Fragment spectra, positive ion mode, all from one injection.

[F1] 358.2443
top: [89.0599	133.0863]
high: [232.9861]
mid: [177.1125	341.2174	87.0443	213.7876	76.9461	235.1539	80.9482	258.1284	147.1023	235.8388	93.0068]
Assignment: C15H36NO8+; most likely C15H32O8 as [M+NH4]+. No structure assigned. Class: Organooxygen compounds. Eluted at 2.5 min.
Possible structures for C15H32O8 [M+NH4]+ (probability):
COCCOCCOCCOCCOCCOCCOCCO 0.30
OCCCOCCOCCOCCOCCOCCOCCO 0.19
CC(O)COCCOCCOCCOCCOCCOCCO 0.17
CC(CO)OCCOCCOCCOCCOCCOCCO (in silico) 0.03
none of these 0.31
Annotated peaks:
87.0443: C4H7O2+
89.0599: C4H9O2+
133.0863: C6H13O3+
147.1023: C7H15O3+
177.1125: C8H17O4+
341.2174: C15H33O8+ (NH3 lost)

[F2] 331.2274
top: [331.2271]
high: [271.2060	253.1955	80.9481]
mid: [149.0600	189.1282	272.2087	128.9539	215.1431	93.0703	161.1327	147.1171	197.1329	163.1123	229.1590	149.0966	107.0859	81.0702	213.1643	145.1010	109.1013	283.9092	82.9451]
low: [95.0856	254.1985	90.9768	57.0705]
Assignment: C21H31O3+; most likely C21H30O3 as [M+H]+. No structure assigned. Eluted at 5.8 min.
Possible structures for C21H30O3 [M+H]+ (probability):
C=C1CC23CCC4C(C)(C(=O)OC)CCCC4(C)C2CC1C(=O)C3 0.08
C=CC1(C)CCC2=C(C1)C(=O)CC1C(C)(C(=O)OC)CCCC21C 0.07
CC(=O)OC1CCC2(C)C(CCC3C4=CCC(=O)C4(C)CCC32)C1 0.04
none of these 0.81
Annotated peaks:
57.0705: C4H9+
81.0702: C6H9+
93.0703: C7H9+
95.0856: C7H11+
107.0859: C8H11+
109.1013: C8H13+
145.1010: C11H13+
147.1171: C11H15+
149.0600: C9H9O2+
149.0966: C10H13O+
161.1327: C12H17+
163.1123: C11H15O+
189.1282: C13H17O+
197.1329: C15H17+
213.1643: C16H21+
215.1431: C15H19O+
229.1590: C16H21O+
253.1955: C19H25+ (C2H6O3 lost)
271.2060: C19H27O+ (C2H4O2 lost)
331.2271: C21H31O3+ (precursor)

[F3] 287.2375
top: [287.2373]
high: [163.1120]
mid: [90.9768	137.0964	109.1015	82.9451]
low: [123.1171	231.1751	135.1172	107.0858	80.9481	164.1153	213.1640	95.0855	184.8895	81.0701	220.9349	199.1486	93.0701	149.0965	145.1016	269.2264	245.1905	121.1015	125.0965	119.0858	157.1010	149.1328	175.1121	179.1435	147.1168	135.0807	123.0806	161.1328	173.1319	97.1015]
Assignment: C20H31O+; most likely C20H30O as [M+H]+. No structure assigned. Class: Prenol lipids. Eluted at 6.6 min.
Annotated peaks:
81.0701: C6H9+
93.0701: C7H9+
95.0855: C7H11+
107.0858: C8H11+
109.1015: C8H13+
119.0858: C9H11+
121.1015: C9H13+
123.0806: C8H11O+
123.1171: C9H15+
125.0965: C8H13O+
135.0807: C9H11O+
135.1172: C10H15+
137.0964: C9H13O+
145.1016: C11H13+
147.1168: C11H15+
149.0965: C10H13O+
149.1328: C11H17+
157.1010: C12H13+
163.1120: C11H15O+
175.1121: C12H15O+
179.1435: C12H19O+
199.1486: C15H19+ (C5H12O lost)
213.1640: C16H21+ (C4H10O lost)
231.1751: C16H23O+ (C4H8 lost)
245.1905: C17H25O+ (C3H6 lost)
269.2264: C20H29+ (H2O lost)
287.2373: C20H31O+ (precursor)

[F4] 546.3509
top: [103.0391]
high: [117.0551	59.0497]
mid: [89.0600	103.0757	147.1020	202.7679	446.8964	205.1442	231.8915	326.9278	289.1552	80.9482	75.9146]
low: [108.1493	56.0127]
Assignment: C24H52NO12+; most likely C24H48O12 as [M+NH4]+. No structure assigned. Eluted at 3.3 min.
Possible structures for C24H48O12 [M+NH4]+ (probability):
CC(C)(C)OC(=O)COCCOCCOCCOCCOCCOCCOCCOCCOCCO 0.16
COCCOCCOCCOCCOCCOCCOCCOCCOCCOCC(=O)OC(C)C (in silico) 0.05
none of these 0.79
Annotated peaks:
59.0497: C3H7O+
89.0600: C4H9O2+
103.0391: C4H7O3+
103.0757: C5H11O2+
117.0551: C5H9O3+
147.1020: C7H15O3+
205.1442: C10H21O4+

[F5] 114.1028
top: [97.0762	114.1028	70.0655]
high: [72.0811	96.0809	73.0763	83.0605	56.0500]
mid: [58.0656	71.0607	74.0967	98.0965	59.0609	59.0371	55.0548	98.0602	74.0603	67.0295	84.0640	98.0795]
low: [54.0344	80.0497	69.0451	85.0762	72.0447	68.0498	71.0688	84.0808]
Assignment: Ion formula C5H12N3+; adduct and structure open. Eluted at 7.8 min.
Annotated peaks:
54.0344: C3H4N+ (C2H8N2 lost)
55.0548: C4H7+ (CH5N3 lost)
56.0500: C3H6N+ (C2H6N2 lost)
58.0656: C3H8N+ (C2H4N2 lost)
59.0609: C2H7N2+ (C3H5N lost)
70.0655: C4H8N+ (CH4N2 lost)
71.0607: C3H7N2+ (C2H5N lost)
72.0811: C4H10N+ (CH2N2 lost)
73.0763: C3H9N2+ (C2H3N lost)
74.0967: C4H12N+ (CN2 lost)
83.0605: C4H7N2+ (CH5N lost)
97.0762: C5H9N2+ (NH3 lost)
114.1028: C5H12N3+ (precursor)

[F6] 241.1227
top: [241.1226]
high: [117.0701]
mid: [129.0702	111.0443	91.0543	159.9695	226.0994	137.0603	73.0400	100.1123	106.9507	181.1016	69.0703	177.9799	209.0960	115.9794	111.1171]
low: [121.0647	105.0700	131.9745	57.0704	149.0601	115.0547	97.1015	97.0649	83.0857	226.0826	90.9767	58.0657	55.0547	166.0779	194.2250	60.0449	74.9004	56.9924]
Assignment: Ion formula C16H17O2+; adduct and structure open. Eluted at 5.6 min.
Annotated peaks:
55.0547: C4H7+
57.0704: C4H9+
69.0703: C5H9+
83.0857: C6H11+
91.0543: C7H7+
97.0649: C6H9O+
105.0700: C8H9+
111.0443: C6H7O2+
115.0547: C9H7+
117.0701: C9H9+
121.0647: C8H9O+
129.0702: C10H9+
137.0603: C8H9O2+
149.0601: C9H9O2+ (C7H8 lost)
181.1016: C14H13+ (C2H4O2 lost)
209.0960: C15H13O+ (CH4O lost)
226.0994: C15H14O2+•
241.1226: C16H17O2+ (precursor)

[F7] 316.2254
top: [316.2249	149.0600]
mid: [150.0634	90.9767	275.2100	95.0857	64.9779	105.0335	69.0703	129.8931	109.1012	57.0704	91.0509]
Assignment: Ion formula C18H31NNaO2+; adduct and structure open. This ion alone may not settle the call. Eluted at 5.0 min.
Annotated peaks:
57.0704: C4H9+
69.0703: C5H9+
95.0857: C7H11+
105.0335: C7H5O+
109.1012: C8H13+
149.0600: C9H9O2+
316.2249: C18H31NNaO2+ (precursor)

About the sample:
Organism: Homo sapiens
Instrument: Q Exactive
Run details: material: serum
Data set: U19 T1000 Serum Untargeted Metabolomics
